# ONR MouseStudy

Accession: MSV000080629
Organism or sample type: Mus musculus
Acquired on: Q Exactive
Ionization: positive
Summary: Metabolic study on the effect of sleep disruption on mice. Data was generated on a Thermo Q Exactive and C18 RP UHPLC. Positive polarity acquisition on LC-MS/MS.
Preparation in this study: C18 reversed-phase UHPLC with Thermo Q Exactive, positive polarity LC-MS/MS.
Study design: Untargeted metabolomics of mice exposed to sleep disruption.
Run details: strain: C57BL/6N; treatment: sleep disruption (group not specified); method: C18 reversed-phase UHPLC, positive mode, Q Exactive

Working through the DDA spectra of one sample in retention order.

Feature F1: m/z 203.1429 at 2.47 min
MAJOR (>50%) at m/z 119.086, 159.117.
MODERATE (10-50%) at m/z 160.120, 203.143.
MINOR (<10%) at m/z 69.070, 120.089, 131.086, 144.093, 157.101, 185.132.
The ion is C14H19O+.
Assigned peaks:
- m/z 119.086 C9H11+ (loss of C5H8O)
- m/z 159.117 C12H15+ (loss of C2H4O)
- m/z 203.143 C14H19O+ (precursor)

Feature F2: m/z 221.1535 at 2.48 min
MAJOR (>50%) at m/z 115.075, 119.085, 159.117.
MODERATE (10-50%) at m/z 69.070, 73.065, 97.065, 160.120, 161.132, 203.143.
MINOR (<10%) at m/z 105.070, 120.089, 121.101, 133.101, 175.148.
The ion is C14H21O2+.
Assigned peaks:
- m/z 69.070 C5H9+
- m/z 73.065 C4H9O+
- m/z 97.065 C6H9O+
- m/z 105.070 C8H9+
- m/z 115.075 C6H11O2+
- m/z 119.085 C9H11+
- m/z 133.101 C10H13+ (loss of C4H8O2)
- m/z 159.117 C12H15+ (loss of C2H6O2)
- m/z 161.132 C12H17+ (loss of C2H4O2)
- m/z 175.148 C13H19+ (loss of CH2O2)
- m/z 203.143 C14H19O+ (loss of H2O)

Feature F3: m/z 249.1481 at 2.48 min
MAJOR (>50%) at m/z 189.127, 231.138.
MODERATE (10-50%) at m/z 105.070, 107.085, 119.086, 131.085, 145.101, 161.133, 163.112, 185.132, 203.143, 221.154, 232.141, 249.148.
The ion is C15H21O3+. Likely class: Prenol lipids.
Assigned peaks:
- m/z 105.070 C8H9+
- m/z 107.085 C8H11+
- m/z 119.086 C9H11+
- m/z 131.085 C10H11+
- m/z 145.101 C11H13+
- m/z 161.133 C12H17+ (loss of C3H4O3)
- m/z 163.112 C11H15O+ (loss of C4H6O2)
- m/z 185.132 C14H17+ (loss of CH2O2 + H2O)
- m/z 189.127 C13H17O+ (loss of C2H4O2)
- m/z 203.143 C14H19O+ (loss of CH2O2)
- m/z 221.154 C14H21O2+ (loss of CO)
- m/z 231.138 C15H19O2+ (loss of H2O)
- m/z 249.148 C15H21O3+ (precursor)

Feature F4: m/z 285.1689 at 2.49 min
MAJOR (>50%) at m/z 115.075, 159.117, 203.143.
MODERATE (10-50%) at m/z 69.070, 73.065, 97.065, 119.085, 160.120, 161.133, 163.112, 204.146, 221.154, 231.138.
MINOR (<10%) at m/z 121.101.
The ion is C15H25O5+.
Assigned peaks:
- m/z 69.070 C5H9+
- m/z 73.065 C4H9O+
- m/z 97.065 C6H9O+
- m/z 115.075 C6H11O2+
- m/z 119.085 C9H11+
- m/z 159.117 C12H15+
- m/z 161.133 C12H17+
- m/z 163.112 C11H15O+
- m/z 203.143 C14H19O+ (loss of CH6O4)
- m/z 221.154 C14H21O2+ (loss of CH2O2 + H2O)
- m/z 231.138 C15H19O2+ (loss of 3 H2O)

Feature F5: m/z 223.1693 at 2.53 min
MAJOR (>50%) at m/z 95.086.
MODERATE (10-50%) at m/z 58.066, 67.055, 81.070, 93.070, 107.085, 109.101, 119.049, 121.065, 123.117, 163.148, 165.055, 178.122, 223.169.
The ion is C14H23O2+.
Ranked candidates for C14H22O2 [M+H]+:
- 14-methyl-1-oxacyclotetradeca-3,5-dien-2-one, CC1CCCCCCCC=CC=CC(=O)O1: 0.05
- 13-ethyl-1-oxacyclotrideca-6,9-dien-2-one, CCC1CCC=CCC=CCCCC(=O)O1: 0.04
- something else: 0.91
Assigned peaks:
- m/z 67.055 C5H7+
- m/z 81.070 C6H9+
- m/z 93.070 C7H9+
- m/z 95.086 C7H11+
- m/z 107.085 C8H11+
- m/z 109.101 C8H13+
- m/z 119.049 C8H7O+
- m/z 121.065 C8H9O+
- m/z 123.117 C9H15+
- m/z 163.148 C12H19+ (loss of C2H4O2)
- m/z 223.169 C14H23O2+ (precursor)

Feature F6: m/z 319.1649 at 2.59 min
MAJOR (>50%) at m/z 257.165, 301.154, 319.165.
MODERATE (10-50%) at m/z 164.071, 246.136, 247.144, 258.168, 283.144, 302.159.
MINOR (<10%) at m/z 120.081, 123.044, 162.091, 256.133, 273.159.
Ion C17H23N2O4+, likely [M+H]+ of C17H22N2O4; structure open.
Assigned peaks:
- m/z 120.081 C8H10N+
- m/z 123.044 C7H7O2+
- m/z 162.091 C10H12NO+
- m/z 164.071 C9H10NO2+
- m/z 246.136 C14H18N2O2+•
- m/z 247.144 C14H19N2O2+ (loss of C3H4O2)
- m/z 256.133 C16H18NO2+ (loss of CH5NO2)
- m/z 257.165 C16H21N2O+ (loss of CH2O3)
- m/z 273.159 C16H21N2O2+ (loss of CH2O2)
- m/z 283.144 C17H19N2O2+ (loss of 2 H2O)
- m/z 301.154 C17H21N2O3+ (loss of H2O)
- m/z 319.165 C17H23N2O4+ (precursor)

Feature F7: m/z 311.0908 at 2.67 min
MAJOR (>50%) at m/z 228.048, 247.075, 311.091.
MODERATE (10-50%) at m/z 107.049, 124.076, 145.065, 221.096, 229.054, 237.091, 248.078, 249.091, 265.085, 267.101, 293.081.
The ion is C18H15O5+.
Assigned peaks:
- m/z 107.049 C7H7O+
- m/z 145.065 C10H9O+
- m/z 221.096 C16H13O+ (loss of C2H2O4)
- m/z 237.091 C16H13O2+ (loss of C2H2O3)
- m/z 247.075 C17H11O2+ (loss of CH2O2 + H2O)
- m/z 249.091 C17H13O2+ (loss of CH2O3)
- m/z 265.085 C17H13O3+ (loss of CH2O2)
- m/z 267.101 C17H15O3+ (loss of CO2)
- m/z 293.081 C18H13O4+ (loss of H2O)
- m/z 311.091 C18H15O5+ (precursor)

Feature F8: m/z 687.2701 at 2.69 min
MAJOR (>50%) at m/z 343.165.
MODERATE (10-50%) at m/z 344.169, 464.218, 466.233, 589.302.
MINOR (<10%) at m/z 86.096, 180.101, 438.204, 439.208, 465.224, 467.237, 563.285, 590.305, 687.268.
Unknown.

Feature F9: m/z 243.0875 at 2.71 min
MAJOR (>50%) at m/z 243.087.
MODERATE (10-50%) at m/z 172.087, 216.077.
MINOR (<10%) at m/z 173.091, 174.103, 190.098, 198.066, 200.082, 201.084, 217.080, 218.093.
lumichrome, C12H10N4O2, [M+H]+, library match (level 2). SMILES c1(O)nc(O)nc2nc3cc(C)c(C)cc3nc12. Class: Organoheterocyclic compounds / Pteridines and derivatives.
Assigned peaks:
- m/z 172.087 C10H10N3+ (loss of C2HNO2)
- m/z 198.066 C11H8N3O+ (loss of CH3NO)
- m/z 200.082 C11H10N3O+ (loss of HNCO)
- m/z 216.077 C11H10N3O2+ (loss of HCN)
- m/z 243.087 C12H11N4O2+ (precursor)

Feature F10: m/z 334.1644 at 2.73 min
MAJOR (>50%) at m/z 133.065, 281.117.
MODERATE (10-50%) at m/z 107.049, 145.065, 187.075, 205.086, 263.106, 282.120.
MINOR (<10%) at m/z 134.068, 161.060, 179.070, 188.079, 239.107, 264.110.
Ion C18H24NO5+, likely [M+NH4]+ of C18H20O5; structure open.
Assigned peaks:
- m/z 107.049 C7H7O+
- m/z 133.065 C9H9O+
- m/z 145.065 C10H9O+
- m/z 161.060 C10H9O2+
- m/z 187.075 C12H11O2+
- m/z 205.086 C12H13O3+
- m/z 239.107 C16H15O2+ (loss of C2H9NO3)
- m/z 263.106 C18H15O2+ (loss of H9NO3)
- m/z 281.117 C18H17O3+ (loss of 2 H2O + NH3)

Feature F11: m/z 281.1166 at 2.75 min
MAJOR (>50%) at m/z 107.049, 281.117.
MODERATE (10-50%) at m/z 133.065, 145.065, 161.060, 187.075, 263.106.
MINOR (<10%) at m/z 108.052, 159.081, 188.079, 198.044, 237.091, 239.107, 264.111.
The ion is C18H17O3+.
Assigned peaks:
- m/z 107.049 C7H7O+
- m/z 133.065 C9H9O+
- m/z 145.065 C10H9O+
- m/z 159.081 C11H11O+
- m/z 161.060 C10H9O2+
- m/z 187.075 C12H11O2+ (loss of C6H6O)
- m/z 239.107 C16H15O2+ (loss of C2H2O)
- m/z 263.106 C18H15O2+ (loss of H2O)
- m/z 281.117 C18H17O3+ (precursor)

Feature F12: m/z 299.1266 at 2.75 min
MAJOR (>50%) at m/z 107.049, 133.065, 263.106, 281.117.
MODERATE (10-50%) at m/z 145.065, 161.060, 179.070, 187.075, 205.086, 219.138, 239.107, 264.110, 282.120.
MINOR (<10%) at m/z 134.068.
Level 3: C18H18O4 | [M+H]+ | Enterolactone or isomer | c1(O)cccc(CC2COC(=O)C2Cc2cccc(O)c2)c1. (Lignans, neolignans and related compounds > Furanoid lignans).
Assigned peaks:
- m/z 107.049 C7H7O+
- m/z 133.065 C9H9O+
- m/z 145.065 C10H9O+
- m/z 161.060 C10H9O2+
- m/z 179.070 C10H11O3+
- m/z 187.075 C12H11O2+
- m/z 205.086 C12H13O3+ (loss of C6H6O)
- m/z 239.107 C16H15O2+ (loss of C2H4O2)
- m/z 263.106 C18H15O2+ (loss of 2 H2O)
- m/z 281.117 C18H17O3+ (loss of H2O)

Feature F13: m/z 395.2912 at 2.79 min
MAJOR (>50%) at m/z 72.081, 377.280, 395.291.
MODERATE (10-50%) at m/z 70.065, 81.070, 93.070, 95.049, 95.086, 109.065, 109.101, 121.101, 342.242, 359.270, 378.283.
Ion C22H39N2O4+, likely [M+H]+ of C22H38N2O4; structure open.
Assigned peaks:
- m/z 70.065 C4H8N+
- m/z 72.081 C4H10N+
- m/z 81.070 C6H9+
- m/z 93.070 C7H9+
- m/z 95.049 C6H7O+
- m/z 95.086 C7H11+
- m/z 109.065 C7H9O+
- m/z 109.101 C8H13+
- m/z 342.242 C22H32NO2+ (loss of 2 H2O + NH3)
- m/z 359.270 C22H35N2O2+ (loss of 2 H2O)
- m/z 377.280 C22H37N2O3+ (loss of H2O)
- m/z 395.291 C22H39N2O4+ (precursor)

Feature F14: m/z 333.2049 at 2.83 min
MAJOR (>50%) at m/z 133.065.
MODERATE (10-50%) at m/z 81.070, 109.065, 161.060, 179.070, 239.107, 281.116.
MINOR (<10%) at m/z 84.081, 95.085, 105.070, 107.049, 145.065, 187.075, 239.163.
The ion is C20H29O4+.
Assigned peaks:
- m/z 81.070 C6H9+
- m/z 95.085 C7H11+
- m/z 105.070 C8H9+
- m/z 107.049 C7H7O+
- m/z 109.065 C7H9O+
- m/z 133.065 C9H9O+
- m/z 145.065 C10H9O+
- m/z 161.060 C10H9O2+
- m/z 179.070 C10H11O3+
- m/z 187.075 C12H11O2+

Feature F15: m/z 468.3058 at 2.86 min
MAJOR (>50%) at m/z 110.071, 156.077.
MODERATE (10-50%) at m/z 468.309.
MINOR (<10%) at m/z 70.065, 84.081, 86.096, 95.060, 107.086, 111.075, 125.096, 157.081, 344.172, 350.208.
Ion C24H42N3O6+, likely [M+H]+ of C24H41N3O6; structure open. Likely class: Carboxylic acids and derivatives.
Assigned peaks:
- m/z 84.081 C5H10N+
- m/z 95.060 C5H7N2+
- m/z 110.071 C5H8N3+
- m/z 156.077 C6H10N3O2+
- m/z 468.309 C24H42N3O6+ (precursor)

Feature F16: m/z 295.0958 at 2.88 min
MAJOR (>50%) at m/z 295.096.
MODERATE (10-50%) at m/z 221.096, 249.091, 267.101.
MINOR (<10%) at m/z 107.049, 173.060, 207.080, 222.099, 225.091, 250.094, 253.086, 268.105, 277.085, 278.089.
The ion is C18H15O4+.
Assigned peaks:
- m/z 107.049 C7H7O+
- m/z 221.096 C16H13O+ (loss of C2H2O3)
- m/z 225.091 C15H13O2+ (loss of C3H2O2)
- m/z 249.091 C17H13O2+ (loss of CH2O2)
- m/z 267.101 C17H15O3+ (loss of CO)
- m/z 277.085 C18H13O3+ (loss of H2O)
- m/z 295.096 C18H15O4+ (precursor)

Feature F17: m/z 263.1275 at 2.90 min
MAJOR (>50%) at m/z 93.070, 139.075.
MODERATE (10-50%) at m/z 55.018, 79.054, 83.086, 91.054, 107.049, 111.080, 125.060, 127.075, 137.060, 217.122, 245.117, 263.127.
The ion is C15H19O4+.
Assigned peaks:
- m/z 55.018 C3H3O+
- m/z 79.054 C6H7+
- m/z 83.086 C6H11+
- m/z 91.054 C7H7+
- m/z 93.070 C7H9+
- m/z 107.049 C7H7O+
- m/z 111.080 C7H11O+
- m/z 125.060 C7H9O2+
- m/z 127.075 C7H11O2+
- m/z 137.060 C8H9O2+
- m/z 139.075 C8H11O2+
- m/z 217.122 C14H17O2+ (loss of CH2O2)
- m/z 245.117 C15H17O3+ (loss of H2O)
- m/z 263.127 C15H19O4+ (precursor)

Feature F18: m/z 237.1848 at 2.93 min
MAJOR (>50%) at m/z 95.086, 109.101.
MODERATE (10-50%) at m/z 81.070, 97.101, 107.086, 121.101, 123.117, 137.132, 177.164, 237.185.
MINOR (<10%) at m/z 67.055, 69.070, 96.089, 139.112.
Ion C15H25O2+, likely [M+H]+ of C15H24O2; structure open.
Assigned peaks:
- m/z 67.055 C5H7+
- m/z 69.070 C5H9+
- m/z 81.070 C6H9+
- m/z 95.086 C7H11+
- m/z 97.101 C7H13+
- m/z 107.086 C8H11+
- m/z 109.101 C8H13+
- m/z 123.117 C9H15+
- m/z 137.132 C10H17+
- m/z 139.112 C9H15O+ (loss of C6H10O)
- m/z 177.164 C13H21+ (loss of C2H4O2)
- m/z 237.185 C15H25O2+ (precursor)

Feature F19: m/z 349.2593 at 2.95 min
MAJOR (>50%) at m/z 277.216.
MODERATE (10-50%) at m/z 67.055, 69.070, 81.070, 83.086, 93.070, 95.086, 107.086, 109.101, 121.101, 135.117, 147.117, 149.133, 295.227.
Ion C18H37O6+, likely [M+H]+ of C18H36O6; structure open. Likely class: Fatty Acyls.
Ranked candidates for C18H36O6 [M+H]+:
- 9,10,12,13-Tetrahydroxyoctadecanoic acid, CCCCCC(O)C(O)CC(O)C(O)CCCCCCCC(=O)O: 0.19
- O=C(O)CCCCCCCC(O)CCC(O)C(O)CCCCCO (in silico): 0.05
- something else: 0.76
Assigned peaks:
- m/z 67.055 C5H7+
- m/z 69.070 C5H9+
- m/z 81.070 C6H9+
- m/z 83.086 C6H11+
- m/z 93.070 C7H9+
- m/z 95.086 C7H11+
- m/z 107.086 C8H11+
- m/z 109.101 C8H13+
- m/z 135.117 C10H15+
- m/z 147.117 C11H15+
- m/z 149.133 C11H17+
- m/z 277.216 C18H29O2+ (loss of H8O4)
- m/z 295.227 C18H31O3+ (loss of 3 H2O)

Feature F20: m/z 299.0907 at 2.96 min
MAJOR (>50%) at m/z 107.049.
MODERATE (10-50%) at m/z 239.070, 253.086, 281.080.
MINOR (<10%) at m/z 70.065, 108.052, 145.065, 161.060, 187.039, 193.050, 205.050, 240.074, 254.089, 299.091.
The ion is C17H15O5+.
Assigned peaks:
- m/z 107.049 C7H7O+
- m/z 193.050 C10H9O4+
- m/z 239.070 C15H11O3+ (loss of C2H4O2)
- m/z 253.086 C16H13O3+ (loss of CH2O2)
- m/z 281.080 C17H13O4+ (loss of H2O)
- m/z 299.091 C17H15O5+ (precursor)

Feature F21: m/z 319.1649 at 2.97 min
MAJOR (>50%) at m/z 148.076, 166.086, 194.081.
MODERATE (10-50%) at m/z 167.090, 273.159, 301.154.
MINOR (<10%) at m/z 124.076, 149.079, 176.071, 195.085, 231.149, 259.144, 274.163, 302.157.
Ion C17H23N2O4+, likely [M+H]+ of C17H22N2O4; structure open.
Assigned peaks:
- m/z 124.076 C7H10NO+
- m/z 148.076 C9H10NO+
- m/z 166.086 C9H12NO2+
- m/z 194.081 C10H12NO3+
- m/z 273.159 C16H21N2O2+ (loss of CH2O2)
- m/z 301.154 C17H21N2O3+ (loss of H2O)

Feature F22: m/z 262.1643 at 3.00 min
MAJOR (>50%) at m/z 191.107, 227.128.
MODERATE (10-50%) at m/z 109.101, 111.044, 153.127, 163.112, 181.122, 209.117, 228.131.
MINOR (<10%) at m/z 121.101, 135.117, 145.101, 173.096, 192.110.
Ion C12H24NO5+, likely [M+NH4]+ of C12H20O5; structure open.
Ranked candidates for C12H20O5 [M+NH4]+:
- 4-Oxododecanedioic acid, O=C(O)CCCCCCCC(=O)CCC(=O)O: 0.30
- 6-Oxododecanedioic acid, O=C(O)CCCCCC(=O)CCCCC(=O)O: 0.04
- something else: 0.66
Assigned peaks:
- m/z 109.101 C8H13+
- m/z 111.044 C6H7O2+
- m/z 135.117 C10H15+
- m/z 145.101 C11H13+
- m/z 153.127 C10H17O+
- m/z 163.112 C11H15O+ (loss of CH9NO4)
- m/z 173.096 C12H13O+ (loss of H11NO4)
- m/z 181.122 C11H17O2+ (loss of CH7NO3)
- m/z 191.107 C12H15O2+ (loss of H9NO3)
- m/z 209.117 C12H17O3+ (loss of 2 H2O + NH3)
- m/z 227.128 C12H19O4+ (loss of H2O + NH3)

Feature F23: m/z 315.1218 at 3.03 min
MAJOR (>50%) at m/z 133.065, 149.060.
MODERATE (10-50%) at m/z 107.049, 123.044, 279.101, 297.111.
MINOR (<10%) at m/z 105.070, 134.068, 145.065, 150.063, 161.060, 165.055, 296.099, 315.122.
The ion is C18H19O5+. Likely class: Furanoid lignans.
Assigned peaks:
- m/z 105.070 C8H9+
- m/z 107.049 C7H7O+
- m/z 123.044 C7H7O2+
- m/z 133.065 C9H9O+
- m/z 145.065 C10H9O+
- m/z 149.060 C9H9O2+
- m/z 161.060 C10H9O2+
- m/z 165.055 C9H9O3+
- m/z 279.101 C18H15O3+ (loss of 2 H2O)
- m/z 297.111 C18H17O4+ (loss of H2O)
- m/z 315.122 C18H19O5+ (precursor)

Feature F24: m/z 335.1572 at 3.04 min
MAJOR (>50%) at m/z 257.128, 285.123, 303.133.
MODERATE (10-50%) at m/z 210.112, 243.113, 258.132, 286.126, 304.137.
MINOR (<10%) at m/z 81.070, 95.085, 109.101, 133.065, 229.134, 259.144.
Ion C17H23N2O5+, likely [M+H]+ of C17H22N2O5; structure open.
Assigned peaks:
- m/z 81.070 C6H9+
- m/z 109.101 C8H13+
- m/z 133.065 C9H9O+
- m/z 210.112 C11H16NO3+
- m/z 229.134 C14H17N2O+
- m/z 243.113 C14H15N2O2+ (loss of C3H8O3)
- m/z 257.128 C15H17N2O2+ (loss of C2H6O3)
- m/z 259.144 C15H19N2O2+ (loss of C2H4O3)
- m/z 285.123 C16H17N2O3+ (loss of CH6O2)
- m/z 303.133 C16H19N2O4+ (loss of CH4O)

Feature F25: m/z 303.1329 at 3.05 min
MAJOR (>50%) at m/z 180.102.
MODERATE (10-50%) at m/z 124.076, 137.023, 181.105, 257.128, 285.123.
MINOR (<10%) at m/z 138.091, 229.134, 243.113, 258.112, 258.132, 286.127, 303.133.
The ion is C16H19N2O4+.
Assigned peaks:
- m/z 124.076 C7H10NO+
- m/z 137.023 C7H5O3+
- m/z 180.102 C10H14NO2+
- m/z 243.113 C14H15N2O2+ (loss of C2H4O2)
- m/z 257.128 C15H17N2O2+ (loss of CH2O2)
- m/z 285.123 C16H17N2O3+ (loss of H2O)
- m/z 303.133 C16H19N2O4+ (precursor)

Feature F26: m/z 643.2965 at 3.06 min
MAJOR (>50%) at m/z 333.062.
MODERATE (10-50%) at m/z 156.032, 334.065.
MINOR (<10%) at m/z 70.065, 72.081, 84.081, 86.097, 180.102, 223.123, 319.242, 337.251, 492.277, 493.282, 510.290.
Not annotated.

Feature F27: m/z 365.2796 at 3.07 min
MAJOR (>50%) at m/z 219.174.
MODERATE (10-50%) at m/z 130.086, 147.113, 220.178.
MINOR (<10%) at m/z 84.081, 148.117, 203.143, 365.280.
Ion C21H37N2O3+, likely [M+H]+ of C21H36N2O3; structure open. Likely class: Carboxylic acids and derivatives.
Ranked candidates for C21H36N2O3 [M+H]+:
- CC(C)(C)c1cc(CNCCCCC(N)C(=O)O)cc(C(C)(C)C)c1O (in silico): 0.20
- something else: 0.80
Assigned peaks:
- m/z 84.081 C5H10N+
- m/z 130.086 C6H12NO2+
- m/z 147.113 C6H15N2O2+
- m/z 219.174 C15H23O+
- m/z 365.280 C21H37N2O3+ (precursor)

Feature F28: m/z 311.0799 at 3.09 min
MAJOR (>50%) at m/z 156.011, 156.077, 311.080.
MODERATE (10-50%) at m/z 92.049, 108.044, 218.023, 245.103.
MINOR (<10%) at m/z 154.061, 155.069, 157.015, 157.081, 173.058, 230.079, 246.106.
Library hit: Sulfadimethoxine; C12H14N4O4S; [M+H]+; N(c1cc(OC)nc(OC)n1)S(=O)(=O)c1ccc(N)cc1. Could also be Sulfadoxine (COc1ncnc(NS(=O)(=O)c2ccc(N)cc2)c1OC). Belongs to Benzene and substituted derivatives.
Assigned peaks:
- m/z 92.049 C6H6N+
- m/z 108.044 C6H6NO+
- m/z 154.061 C6H8N3O2+
- m/z 156.011 C6H6NO2S+
- m/z 156.077 C6H10N3O2+
- m/z 218.023 C6H8N3O4S+ (loss of C6H7N)
- m/z 245.103 C12H13N4O2+ (loss of H2O2S)
- m/z 311.080 C12H15N4O4S+ (precursor)

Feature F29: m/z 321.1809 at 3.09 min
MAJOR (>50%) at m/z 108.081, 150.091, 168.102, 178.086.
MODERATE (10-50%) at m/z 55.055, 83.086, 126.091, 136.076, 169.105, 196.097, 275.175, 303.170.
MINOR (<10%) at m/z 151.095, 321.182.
Ion C17H25N2O4+, likely [M+H]+ of C17H24N2O4; structure open.
Assigned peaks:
- m/z 55.055 C4H7+
- m/z 83.086 C6H11+
- m/z 108.081 C7H10N+
- m/z 126.091 C7H12NO+
- m/z 136.076 C8H10NO+
- m/z 150.091 C9H12NO+
- m/z 168.102 C9H14NO2+
- m/z 178.086 C10H12NO2+
- m/z 196.097 C10H14NO3+
- m/z 275.175 C16H23N2O2+ (loss of CH2O2)
- m/z 303.170 C17H23N2O3+ (loss of H2O)
- m/z 321.182 C17H25N2O4+ (precursor)

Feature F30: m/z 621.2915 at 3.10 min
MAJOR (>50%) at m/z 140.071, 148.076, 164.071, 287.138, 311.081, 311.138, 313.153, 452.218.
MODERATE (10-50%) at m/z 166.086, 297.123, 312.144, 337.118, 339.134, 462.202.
Ion C33H41N4O8+, likely [M+H]+ of C33H40N4O8; structure open. Likely class: Tetrapyrroles and derivatives.
Assigned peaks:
- m/z 140.071 C7H10NO2+
- m/z 148.076 C9H10NO+
- m/z 164.071 C9H10NO2+
- m/z 166.086 C9H12NO2+
- m/z 287.138 C16H19N2O3+
- m/z 297.123 C17H17N2O3+
- m/z 311.081 C20H11N2O2+
- m/z 311.138 C18H19N2O3+
- m/z 312.144 C15H22NO6+
- m/z 313.153 C18H21N2O3+
- m/z 337.118 C19H17N2O4+
- m/z 339.134 C19H19N2O4+
- m/z 452.218 C25H30N3O5+
- m/z 462.202 C26H28N3O5+

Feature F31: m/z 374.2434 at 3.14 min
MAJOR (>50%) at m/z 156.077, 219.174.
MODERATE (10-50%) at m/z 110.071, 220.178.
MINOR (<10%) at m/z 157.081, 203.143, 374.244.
Ion C21H32N3O3+, likely [M+H]+ of C21H31N3O3; structure open. Likely class: Carboxylic acids and derivatives.
Ranked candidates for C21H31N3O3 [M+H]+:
- CC(C)(C)c1cc(CNC(Cc2cnc[nH]2)C(=O)O)cc(C(C)(C)C)c1O (in silico): 0.20
- something else: 0.80
Assigned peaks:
- m/z 110.071 C5H8N3+
- m/z 156.077 C6H10N3O2+
- m/z 219.174 C15H23O+
- m/z 374.244 C21H32N3O3+ (precursor)

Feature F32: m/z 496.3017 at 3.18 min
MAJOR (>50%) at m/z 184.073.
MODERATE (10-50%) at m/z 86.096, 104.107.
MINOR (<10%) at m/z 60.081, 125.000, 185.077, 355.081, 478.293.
Lipid PC 15:0 (C23H46NO8P, [M+H]+); chains and positions are not fixed.
Assigned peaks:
- m/z 86.096 C5H12N+
- m/z 104.107 C5H14NO+
- m/z 125.000 C2H6O4P+
- m/z 184.073 C5H15NO4P+
- m/z 478.293 C23H45NO7P+ (loss of H2O)

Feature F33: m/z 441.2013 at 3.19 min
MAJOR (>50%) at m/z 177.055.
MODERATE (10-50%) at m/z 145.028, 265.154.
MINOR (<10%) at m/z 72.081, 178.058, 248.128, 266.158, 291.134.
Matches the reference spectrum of Diferuloyl putrescine. Formula C24H28N2O6, ion [M+H]+, structure COc1cc(C=CC(=O)NCCCCNC(=O)C=Cc2ccc(O)c(OC)c2)ccc1O. Class: Phenols.
Assigned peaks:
- m/z 145.028 C9H5O2+
- m/z 177.055 C10H9O3+ feruloyl acylium
- m/z 248.128 C14H18NO3+ (*CCCCNC(=O)C=Cc1ccc(O)c(OC)c1)
- m/z 265.154 C14H21N2O3+ (*NCCCCNC(=O)C=Cc1ccc(O)c(OC)c1)
- m/z 291.134 C15H19N2O4+ (*C(=O)NCCCCNC(=O)C=Cc1ccc(O)c(OC)c1)
